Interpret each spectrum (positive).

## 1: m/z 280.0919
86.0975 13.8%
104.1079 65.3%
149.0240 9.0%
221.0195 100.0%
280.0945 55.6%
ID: C8H20NO6P, seen as [M+Na]+; assigned to Glycero-3-phosphocholine, C[N+](C)(C)CCOP(=O)([O-])OCC(O)CO. Elutes at 62 s.
Ranked candidates for C8H20NO6P [M+Na]+: 0.98 Glycero-3-phosphocholine, C[N+](C)(C)CCOP(=O)([O-])OCC(O)CO | 0.02 none of these
Annotated peaks: 280.0945 C8H20NNaO6P+ precursor | 221.0195 C5H11NaO6P+ from *CCOP(=O)([O-])OCC(O)CO | 104.1079 C5H14NO+ choline | 86.0975 C5H12N+

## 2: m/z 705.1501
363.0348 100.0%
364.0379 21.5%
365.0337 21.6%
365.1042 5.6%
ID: Ion C22H34N4O20P+; neutral C22H33N4O20P, RDBE 9; structure open. Elutes at 63 s.

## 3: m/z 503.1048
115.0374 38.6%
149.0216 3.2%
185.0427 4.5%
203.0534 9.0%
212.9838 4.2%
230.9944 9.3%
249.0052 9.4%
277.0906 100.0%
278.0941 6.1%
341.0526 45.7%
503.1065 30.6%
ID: Ion C15H28NaO15S+, likely [M+Na]+ of C15H28O15S; structure open. Elutes at 64 s.
Annotated peaks: 503.1065 C15H28NaO15S+ precursor | 341.0526 C9H18NaO10S+ | 277.0906 C9H18NaO8+ | 115.0374 C3H8NaO3+

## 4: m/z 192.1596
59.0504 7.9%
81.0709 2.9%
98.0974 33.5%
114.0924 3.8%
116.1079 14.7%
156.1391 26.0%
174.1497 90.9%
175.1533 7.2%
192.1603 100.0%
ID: Putatively Triisopropanolamine (C9H21NO3, [M+H]+): CC(O)CN(CC(C)O)CC(C)O. Elutes at 65 s.
Annotated peaks: 192.1603 C9H22NO3+ precursor | 174.1497 C9H20NO2+ (loss of H2O) | 156.1391 C9H18NO+ (loss of 2 H2O) | 116.1079 C6H14NO+ (loss of C3H8O2) | 114.0924 C6H12NO+ (loss of C3H10O2) | 98.0974 C6H12N+ (loss of C3H10O3) | 81.0709 C6H9+ | 59.0504 C3H7O+

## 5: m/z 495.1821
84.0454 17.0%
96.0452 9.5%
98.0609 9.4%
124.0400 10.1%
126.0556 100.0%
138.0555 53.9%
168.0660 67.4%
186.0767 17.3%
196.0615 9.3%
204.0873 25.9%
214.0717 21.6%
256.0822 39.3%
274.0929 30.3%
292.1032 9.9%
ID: Composition C19H31N2O13+; not identified further. Elutes at 67 s.
Annotated peaks: 274.0929 C11H16NO7+ | 214.0717 C9H12NO5+ | 204.0873 C8H14NO5+ | 196.0615 C9H10NO4+ | 186.0767 C8H12NO4+ | 168.0660 C8H10NO3+ | 138.0555 C7H8NO2+ | 126.0556 C6H8NO2+ | 124.0400 C6H6NO2+ | 98.0609 C5H8NO+ | 96.0452 C5H6NO+ | 84.0454 C4H6NO+

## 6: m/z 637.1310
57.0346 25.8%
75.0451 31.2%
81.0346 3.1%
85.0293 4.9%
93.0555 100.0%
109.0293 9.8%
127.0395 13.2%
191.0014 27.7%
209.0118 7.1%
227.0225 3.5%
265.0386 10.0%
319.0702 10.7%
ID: Composition C18H37O20S2+; not identified further. Elutes at 68 s.
Ranked candidates for C9H18O10S [2M+H]+: 0.30 O=S(=O)(O)CC1OC(OCC(O)CO)C(O)C(O)C1O | 0.13 O=S(=O)(O)CC1OC(OC(CO)CO)C(O)C(O)C1O | 0.57 none of these
Annotated peaks: 265.0386 C9H13O7S+ | 191.0014 C6H7O5S+ | 127.0395 C6H7O3+ | 109.0293 C6H5O2+ | 93.0555 C3H9O3+ | 85.0293 C4H5O2+ | 75.0451 C3H7O2+ | 57.0346 C3H5O+

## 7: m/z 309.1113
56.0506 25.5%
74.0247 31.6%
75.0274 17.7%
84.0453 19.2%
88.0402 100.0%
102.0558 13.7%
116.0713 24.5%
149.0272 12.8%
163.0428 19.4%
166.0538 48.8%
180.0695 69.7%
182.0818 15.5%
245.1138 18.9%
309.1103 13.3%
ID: Ion C11H21N2O6S+, likely [M+H]+ of C11H20N2O6S; structure open. Elutes at 69 s.
Annotated peaks: 309.1103 C11H21N2O6S+ precursor | 182.0818 C9H12NO3+ | 180.0695 C6H14NO3S+ | 166.0538 C5H12NO3S+ | 163.0428 C6H11O3S+ | 149.0272 C5H9O3S+ | 116.0713 C5H10NO2+ | 102.0558 C4H8NO2+ | 88.0402 C3H6NO2+ | 84.0453 C4H6NO+ | 75.0274 C3H7S+ | 74.0247 C2H4NO2+ | 56.0506 C3H6N+

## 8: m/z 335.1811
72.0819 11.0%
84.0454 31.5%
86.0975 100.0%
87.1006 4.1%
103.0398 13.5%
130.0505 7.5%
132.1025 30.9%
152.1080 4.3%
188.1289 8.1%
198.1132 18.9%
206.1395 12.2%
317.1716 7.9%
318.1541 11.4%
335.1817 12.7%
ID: Composition C14H27N2O7+; not identified further. Likely class: Carboxylic acids and derivatives. Elutes at 180 s.
Annotated peaks: 335.1817 C14H27N2O7+ precursor | 317.1716 C14H25N2O6+ (loss of H2O) | 206.1395 C9H20NO4+ | 198.1132 C10H16NO3+ | 188.1289 C9H18NO3+ | 152.1080 C9H14NO+ | 132.1025 C6H14NO2+ | 130.0505 C5H8NO3+ | 103.0398 C4H7O3+ | 86.0975 C5H12N+ | 84.0454 C4H6NO+ | 72.0819 C4H10N+

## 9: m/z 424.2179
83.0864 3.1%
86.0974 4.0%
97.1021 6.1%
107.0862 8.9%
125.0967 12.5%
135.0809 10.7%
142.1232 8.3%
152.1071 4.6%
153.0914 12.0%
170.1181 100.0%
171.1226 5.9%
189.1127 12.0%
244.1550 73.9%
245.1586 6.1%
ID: Ion C18H34NO10+, likely [M+H]+ of C18H33NO10; structure open. Elutes at 220 s.
Annotated peaks: 244.1550 C12H22NO4+ | 189.1127 C9H17O4+ | 170.1181 C9H16NO2+ | 153.0914 C9H13O2+ | 152.1071 C9H14NO+ | 142.1232 C8H16NO+ | 135.0809 C9H11O+ | 107.0862 C8H11+ | 97.1021 C7H13+

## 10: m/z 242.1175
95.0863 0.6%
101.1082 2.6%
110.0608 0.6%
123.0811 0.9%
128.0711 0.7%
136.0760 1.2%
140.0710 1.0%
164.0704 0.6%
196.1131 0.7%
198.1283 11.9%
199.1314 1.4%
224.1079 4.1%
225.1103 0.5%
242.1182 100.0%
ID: Ion C15H16NO2+, likely [M+H]+ of C15H15NO2; structure open. Elutes at 269 s.
Annotated peaks: 242.1182 C15H16NO2+ precursor | 224.1079 C15H14NO+ (loss of H2O) | 198.1283 C14H16N+ (loss of CO2) | 196.1131 C14H14N+ (loss of CH2O2) | 140.0710 C7H10NO2+ | 136.0760 C8H10NO+ | 128.0711 C6H10NO2+ | 110.0608 C6H8NO+ | 95.0863 C7H11+

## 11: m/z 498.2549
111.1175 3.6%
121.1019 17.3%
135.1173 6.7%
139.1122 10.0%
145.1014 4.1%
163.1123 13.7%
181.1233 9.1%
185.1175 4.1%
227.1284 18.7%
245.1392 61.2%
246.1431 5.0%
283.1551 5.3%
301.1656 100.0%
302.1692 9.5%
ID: Ion C21H40NO12+, likely [M+NH4]+ of C21H36O12; structure open. Elutes at 280 s.
Annotated peaks: 301.1656 C15H25O6+ | 245.1392 C12H21O5+ | 227.1284 C12H19O4+ | 185.1175 C10H17O3+ | 181.1233 C11H17O2+ | 163.1123 C11H15O+ | 145.1014 C11H13+ | 139.1122 C9H15O+

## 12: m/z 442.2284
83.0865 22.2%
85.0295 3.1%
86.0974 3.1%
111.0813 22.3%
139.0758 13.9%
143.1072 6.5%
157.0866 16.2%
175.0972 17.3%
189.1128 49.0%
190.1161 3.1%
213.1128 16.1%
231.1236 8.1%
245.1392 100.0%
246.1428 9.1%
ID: Ion C18H36NO11+, likely [M+NH4]+ of C18H32O11; structure open. Elutes at 292 s.
Annotated peaks: 245.1392 C12H21O5+ | 231.1236 C11H19O5+ | 213.1128 C11H17O4+ | 189.1128 C9H17O4+ | 175.0972 C8H15O4+ | 157.0866 C8H13O3+ | 143.1072 C8H15O2+ | 139.0758 C8H11O2+ | 111.0813 C7H11O+ | 83.0865 C6H11+

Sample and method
Source given for the study: environmental samples
Run details: method: laboratory 12; material: algae extract; extract: PPL solid-phase extraction
Title: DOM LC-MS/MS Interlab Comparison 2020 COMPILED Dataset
